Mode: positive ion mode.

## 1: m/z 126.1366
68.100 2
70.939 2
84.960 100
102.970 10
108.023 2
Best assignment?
Unknown. Eluted at 380 s.

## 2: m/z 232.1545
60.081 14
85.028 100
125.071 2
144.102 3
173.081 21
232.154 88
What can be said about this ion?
C11H22NO4, seen as [M]+: CAR 4:0. Belongs to acylcarnitine. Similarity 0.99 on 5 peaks. Eluted at 384 s.

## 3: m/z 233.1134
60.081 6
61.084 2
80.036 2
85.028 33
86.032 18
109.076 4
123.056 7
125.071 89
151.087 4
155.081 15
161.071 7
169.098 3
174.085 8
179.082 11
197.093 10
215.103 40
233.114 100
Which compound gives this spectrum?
Likely formula C9H16N2O5 ([M+H]+, ion C9H17N2O5+). Likely class: Azoles. (p = 0.97). Eluted at 385 s.
Chance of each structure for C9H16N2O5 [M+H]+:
CC(O)c1ncc(C(O)C(O)C(O)CO)[nH]1, p=0.14
Cc1ncc(C(O)C(O)C(O)C(O)CO)[nH]1 (in silico), p=0.07
OCC(O)C(O)C(O)C(O)Cc1cnc[nH]1 (in silico), p=0.07
not listed, p=0.72

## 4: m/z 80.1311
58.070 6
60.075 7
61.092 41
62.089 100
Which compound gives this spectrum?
No annotation. Eluted at 387 s.

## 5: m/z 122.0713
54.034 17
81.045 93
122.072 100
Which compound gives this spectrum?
Ion formula C6H8N3+; adduct and structure open. (p = 1.00). Eluted at 387 s.

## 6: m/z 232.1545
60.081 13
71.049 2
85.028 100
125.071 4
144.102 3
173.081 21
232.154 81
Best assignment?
Lipid CAR 4:0 (C11H22NO4, [M]+), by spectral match. Branching and the place of the chain on the backbone are not determined. Belongs to acylcarnitine. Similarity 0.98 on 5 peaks. Eluted at 388 s.

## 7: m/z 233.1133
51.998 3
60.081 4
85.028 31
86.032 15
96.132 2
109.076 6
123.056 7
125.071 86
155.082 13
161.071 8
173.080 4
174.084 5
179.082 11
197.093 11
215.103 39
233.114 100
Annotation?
Likely formula C9H16N2O5 ([M+H]+, ion C9H17N2O5+). Likely class: Azoles. (p = 0.97). Eluted at 390 s.
Chance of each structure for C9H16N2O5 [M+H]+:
CC(O)c1ncc(C(O)C(O)C(O)CO)[nH]1, p=0.14
Cc1ncc(C(O)C(O)C(O)C(O)CO)[nH]1 (in silico), p=0.07
OCC(O)C(O)C(O)C(O)Cc1cnc[nH]1 (in silico), p=0.07
not listed, p=0.72

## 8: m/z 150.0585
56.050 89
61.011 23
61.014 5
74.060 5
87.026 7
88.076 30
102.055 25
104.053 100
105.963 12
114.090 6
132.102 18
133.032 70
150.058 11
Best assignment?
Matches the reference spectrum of Methionine. Formula C5H11NO2S, ion [M+H]+, structure CSCCC(N)C(=O)O. Class: Organic acids and derivatives > Carboxylic acids and derivatives. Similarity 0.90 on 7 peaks. Eluted at 390 s.

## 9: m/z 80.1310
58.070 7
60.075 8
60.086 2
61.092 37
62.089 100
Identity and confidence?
No annotation. Eluted at 391 s.

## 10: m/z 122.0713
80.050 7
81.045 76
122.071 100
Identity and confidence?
Ion formula C6H8N3+; adduct and structure open. (p = 1.00). Eluted at 391 s.

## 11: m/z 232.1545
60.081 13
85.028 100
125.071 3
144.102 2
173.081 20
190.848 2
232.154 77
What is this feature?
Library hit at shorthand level: CAR 4:0 | C11H22NO4 | [M]+. (acylcarnitine). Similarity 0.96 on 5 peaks. Eluted at 392 s.

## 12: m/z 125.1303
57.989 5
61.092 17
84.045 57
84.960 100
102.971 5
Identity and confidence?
Not annotated. Eluted at 392 s.

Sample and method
MS platform: Q Exactive HF
Preparation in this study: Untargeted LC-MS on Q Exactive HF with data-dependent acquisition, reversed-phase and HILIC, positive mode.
This injection: method: HILIC, positive mode, DDA; run type: pooled QC
Project: Metabolomics Workbench ST001429 - GNPS MYC regulates ribosome biogenesis and mitochondrial gene expression programs through its interaction with Host Cell Factor-1
